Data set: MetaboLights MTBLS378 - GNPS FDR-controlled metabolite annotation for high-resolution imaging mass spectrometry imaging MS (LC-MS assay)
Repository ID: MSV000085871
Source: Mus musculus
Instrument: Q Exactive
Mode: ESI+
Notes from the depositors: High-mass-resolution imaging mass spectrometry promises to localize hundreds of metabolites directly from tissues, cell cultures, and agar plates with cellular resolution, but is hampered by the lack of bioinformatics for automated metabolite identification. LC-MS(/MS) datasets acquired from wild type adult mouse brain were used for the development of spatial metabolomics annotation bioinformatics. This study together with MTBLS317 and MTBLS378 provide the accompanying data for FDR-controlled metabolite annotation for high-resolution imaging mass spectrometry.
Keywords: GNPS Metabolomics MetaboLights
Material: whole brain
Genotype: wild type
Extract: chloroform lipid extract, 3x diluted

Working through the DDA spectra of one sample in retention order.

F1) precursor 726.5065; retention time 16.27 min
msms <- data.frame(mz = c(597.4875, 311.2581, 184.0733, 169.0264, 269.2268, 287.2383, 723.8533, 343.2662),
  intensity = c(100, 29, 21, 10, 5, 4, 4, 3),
  ion = c(NA, "C19H35O3+", NA, "C4H10O5P+", "C20H29+", NA, NA, NA))
-> Ion formula C40H73NO8P+; adduct and structure open.
Candidates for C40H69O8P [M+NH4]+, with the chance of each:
- 0.16 CCCCCC=CCC=CCC=CCC=CCCCC(=O)OC(COC(=O)CCCCCCCC=CCCCCCC)COP(=O)(O)OC (in silico)
- 0.03 CCCCCC=CCC=CCC=CCC=CCCCC(=O)OCC(COP(=O)(O)OC)OC(=O)CCCCCCCC=CCCCCCC (in silico)
- 0.81 not listed

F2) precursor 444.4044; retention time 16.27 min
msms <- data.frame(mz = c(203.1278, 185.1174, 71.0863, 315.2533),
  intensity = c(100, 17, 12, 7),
  ion = c("C10H19O4+", "C10H17O3+", "C5H11+", "C18H35O4+"))
-> C26H54NO4+; most likely C26H50O4 as [M+NH4]+. No structure assigned. Class: Fatty Acyls.
Candidates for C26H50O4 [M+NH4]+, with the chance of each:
- 0.22 bis (2ethylhexyl) sebacate, CCCCC(CC)COC(=O)CCCCCCCCC(=O)OCC(CC)CCCC
- 0.08 Dioctyl sebacate, CCCCCCCCOC(=O)CCCCCCCCC(=O)OCCCCCCCC
- 0.70 not listed

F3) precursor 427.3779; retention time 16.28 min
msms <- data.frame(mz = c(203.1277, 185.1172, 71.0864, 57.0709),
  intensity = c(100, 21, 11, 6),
  ion = c("C10H19O4+", "C10H17O3+", "C5H11+", NA))
-> C26H51O4+; most likely C26H50O4 as [M+H]+. No structure assigned. Class: Fatty Acyls.
Candidates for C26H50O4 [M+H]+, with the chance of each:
- 0.30 bis (2ethylhexyl) sebacate, CCCCC(CC)COC(=O)CCCCCCCCC(=O)OCC(CC)CCCC
- 0.15 Dioctyl sebacate, CCCCCCCCOC(=O)CCCCCCCCC(=O)OCCCCCCCC
- 0.05 bis(6-methylheptyl) decanedioate, CC(C)CCCCCOC(=O)CCCCCCCCC(=O)OCCCCCC(C)C
- 0.03 bis(2,2,4-trimethylpentyl) decanedioate, CC(C)CC(C)(C)COC(=O)CCCCCCCCC(=O)OCC(C)(C)CC(C)C
- 0.47 not listed

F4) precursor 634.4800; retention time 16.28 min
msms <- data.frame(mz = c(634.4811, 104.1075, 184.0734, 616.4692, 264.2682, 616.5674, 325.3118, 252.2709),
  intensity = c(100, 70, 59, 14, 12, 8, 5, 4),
  ion = c("precursor", "C5H14NO+", NA, "C34H67NO6P+ loss of H2O", "C18H34N+", NA, NA, NA))
-> C34H69NO7P+; most likely C34H68NO7P as [M+H]+. No structure assigned. Class: Glycerophospholipids.

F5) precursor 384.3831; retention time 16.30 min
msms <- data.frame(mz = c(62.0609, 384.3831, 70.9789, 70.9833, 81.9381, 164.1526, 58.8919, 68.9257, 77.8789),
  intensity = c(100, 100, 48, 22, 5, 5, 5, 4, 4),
  ion = c("C2H8NO+", "precursor", NA, NA, NA, NA, NA, NA, NA))
-> N-acylethanolamine; NAE 22:0; C24H49NO2; [M+H]+.

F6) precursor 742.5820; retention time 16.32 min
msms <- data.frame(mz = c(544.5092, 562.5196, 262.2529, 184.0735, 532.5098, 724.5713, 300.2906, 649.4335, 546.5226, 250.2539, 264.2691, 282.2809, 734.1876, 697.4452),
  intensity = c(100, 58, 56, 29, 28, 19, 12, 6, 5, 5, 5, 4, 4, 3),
  ion = c("C36H66NO2+", "C36H68NO3+", "C18H32N+", NA, "C35H66NO2+", "C42H78NO8+ loss of H2O", "C18H38NO2+", NA, "C36H68NO2+", "C17H32N+", "C18H34N+", NA, NA, NA))
-> C42H80NO9+; most likely C42H79NO9 as [M+H]+. No structure assigned.

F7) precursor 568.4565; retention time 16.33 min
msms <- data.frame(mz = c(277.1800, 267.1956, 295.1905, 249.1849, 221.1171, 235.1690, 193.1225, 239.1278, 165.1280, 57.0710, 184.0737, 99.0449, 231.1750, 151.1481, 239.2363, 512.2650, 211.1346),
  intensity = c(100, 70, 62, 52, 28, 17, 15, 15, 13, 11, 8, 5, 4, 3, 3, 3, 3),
  ion = c("C17H25O3+", "C16H27O3+", "C17H27O4+", "C16H25O2+", "C13H17O3+", "C15H23O2+", "C12H17O2+", "C13H19O4+", "C11H17O+", NA, NA, "C5H7O2+", "C16H23O+", NA, NA, NA, NA))
-> C33H62NO6+; most likely C33H58O6 as [M+NH4]+. No structure assigned.

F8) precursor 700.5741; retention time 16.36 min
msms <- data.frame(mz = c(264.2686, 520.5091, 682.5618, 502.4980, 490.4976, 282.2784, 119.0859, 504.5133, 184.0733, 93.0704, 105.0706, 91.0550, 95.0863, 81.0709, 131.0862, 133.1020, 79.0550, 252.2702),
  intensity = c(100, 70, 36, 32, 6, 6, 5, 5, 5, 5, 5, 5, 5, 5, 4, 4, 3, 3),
  ion = c("C18H34N+", "C34H66NO2+", "C40H76NO7+ loss of H2O", "C34H64NO+", "C33H64NO+", "C18H36NO+", "C9H11+", "C34H66NO+", NA, "C7H9+", "C8H9+", "C7H7+", "C7H11+", "C6H9+", "C10H11+", NA, NA, NA))
-> Level 3: HexCer 18:1;O2/16:0 | C40H77NO8 | [M+H]+.

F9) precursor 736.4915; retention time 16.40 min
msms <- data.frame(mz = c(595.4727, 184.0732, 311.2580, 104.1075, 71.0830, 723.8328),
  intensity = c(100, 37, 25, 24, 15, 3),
  ion = c("C39H63O4+", NA, "C19H35O3+", "C5H14NO+", NA, NA))
-> Ion formula C41H71NO8P+; adduct and structure open.

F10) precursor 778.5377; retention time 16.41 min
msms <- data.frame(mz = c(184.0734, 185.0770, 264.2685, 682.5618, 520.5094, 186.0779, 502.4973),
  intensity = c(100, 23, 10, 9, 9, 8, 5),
  ion = c(NA, NA, "C18H34N+", NA, "C34H66NO2+", NA, "C34H64NO+"))
-> Fragments are those of a phosphatidylcholine. Mass fits PC 36:6, C44H76NO8P, as [M+H]+.

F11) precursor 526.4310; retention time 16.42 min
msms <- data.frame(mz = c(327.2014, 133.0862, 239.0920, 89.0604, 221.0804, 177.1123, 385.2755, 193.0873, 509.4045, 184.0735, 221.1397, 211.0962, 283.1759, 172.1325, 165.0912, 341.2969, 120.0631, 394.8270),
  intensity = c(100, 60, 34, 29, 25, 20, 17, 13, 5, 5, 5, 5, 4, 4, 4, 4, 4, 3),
  ion = c("C14H31O8+", NA, NA, NA, NA, NA, NA, NA, "C27H57O8+ loss of NH3", NA, NA, "C11H15O4+", "C12H27O7+", NA, NA, NA, NA, NA))
-> C27H60NO8+; most likely C27H56O8 as [M+NH4]+. No structure assigned.
Candidates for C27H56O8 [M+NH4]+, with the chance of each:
- 0.07 CCCCCCCCCCCC(C)OCCOCCOCCOCCOCCOCCOCCO (in silico)
- 0.07 CCCCCCCCCCCCCOCCOCCOCCOCCOCCOCCOCCO
- 0.86 not listed

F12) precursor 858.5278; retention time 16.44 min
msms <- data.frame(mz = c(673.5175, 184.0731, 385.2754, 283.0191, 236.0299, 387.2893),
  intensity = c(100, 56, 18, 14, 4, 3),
  ion = c(NA, NA, "C25H37O3+", NA, NA, NA))
-> phosphatidylserine; PS 42:9; C48H76NO10P; [M+H]+.

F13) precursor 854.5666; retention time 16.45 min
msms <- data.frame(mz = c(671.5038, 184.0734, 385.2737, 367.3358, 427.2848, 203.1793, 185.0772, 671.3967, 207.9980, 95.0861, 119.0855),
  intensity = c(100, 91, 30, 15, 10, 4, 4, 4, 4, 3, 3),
  ion = c(NA, NA, "C25H37O3+", "C27H43+", "C27H39O4+", "C15H23+", NA, NA, NA, NA, NA))
-> Ion formula C48H82NNaO8P+; adduct and structure open. This ion alone may not settle the call.

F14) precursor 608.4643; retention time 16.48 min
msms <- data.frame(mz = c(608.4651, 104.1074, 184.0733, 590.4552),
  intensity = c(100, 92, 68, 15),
  ion = c("precursor", "C5H14NO+", NA, "C32H65NO6P+ loss of H2O"))
-> Level 3: LPC 24:0 | C32H66NO7P | [M+H]+.

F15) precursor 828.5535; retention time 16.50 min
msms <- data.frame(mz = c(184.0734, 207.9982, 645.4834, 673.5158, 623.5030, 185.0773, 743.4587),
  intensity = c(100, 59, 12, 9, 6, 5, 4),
  ion = c(NA, NA, "C36H70O7P+", "C38H74O7P+", NA, NA, NA))
-> PC 40:9, C48H78NO8P, [M+H]+; phosphatidylcholine by its class-specific fragments.

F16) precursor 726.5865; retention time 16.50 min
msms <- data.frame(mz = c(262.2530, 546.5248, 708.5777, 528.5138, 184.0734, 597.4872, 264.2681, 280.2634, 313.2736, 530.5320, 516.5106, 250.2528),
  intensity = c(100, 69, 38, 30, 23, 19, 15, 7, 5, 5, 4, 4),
  ion = c("C18H32N+", "C36H68NO2+", "C42H78NO7+ loss of H2O", "C36H66NO+", NA, "C39H65O4+", "C18H34N+", "C18H34NO+", "C19H37O3+", "C36H68NO+", NA, "C17H32N+"))
-> C42H80NO8+; most likely C42H79NO8 as [M+H]+. No structure assigned. Class: Sphingolipids.

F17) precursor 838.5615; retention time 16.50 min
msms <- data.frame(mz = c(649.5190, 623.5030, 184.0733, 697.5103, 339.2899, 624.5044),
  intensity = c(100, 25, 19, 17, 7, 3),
  ion = c(NA, NA, NA, NA, "C21H39O3+", NA))
-> Fragments are those of a phosphatidylglycerol (or its isomer BMP). Mass fits PG 40:7, C46H77O10P, as [M+NH4]+.

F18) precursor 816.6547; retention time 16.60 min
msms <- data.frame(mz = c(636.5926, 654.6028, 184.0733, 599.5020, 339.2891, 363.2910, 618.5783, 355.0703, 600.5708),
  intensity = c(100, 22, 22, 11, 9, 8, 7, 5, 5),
  ion = c("C40H78NO4+", "C40H80NO5+", NA, NA, "C21H39O3+", "C23H39O3+", NA, NA, NA))
-> C46H90NO10+; most likely C46H89NO10 as [M+H]+. No structure assigned.

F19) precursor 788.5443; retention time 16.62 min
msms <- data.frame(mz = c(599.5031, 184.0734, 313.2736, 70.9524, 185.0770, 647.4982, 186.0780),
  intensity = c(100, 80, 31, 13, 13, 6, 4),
  ion = c("C39H67O4+", NA, "C19H37O3+", NA, NA, "C36H72O7P+", NA))
-> phosphatidylglycerol (or its isomer BMP); PG 36:4; C42H75O10P; [M+NH4]+.

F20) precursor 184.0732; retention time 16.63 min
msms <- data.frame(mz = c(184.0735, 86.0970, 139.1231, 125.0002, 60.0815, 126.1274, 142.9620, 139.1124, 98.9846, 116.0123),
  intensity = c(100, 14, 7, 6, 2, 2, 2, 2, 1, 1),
  ion = c(NA, "C5H12N+ loss of H3PO4", NA, "C2H6O4P+ loss of C3H9N", "C3H10N+", NA, NA, NA, "H4O4P+ loss of C5H11N", NA))
-> Ion formula C5H15NO4P+; adduct and structure open.
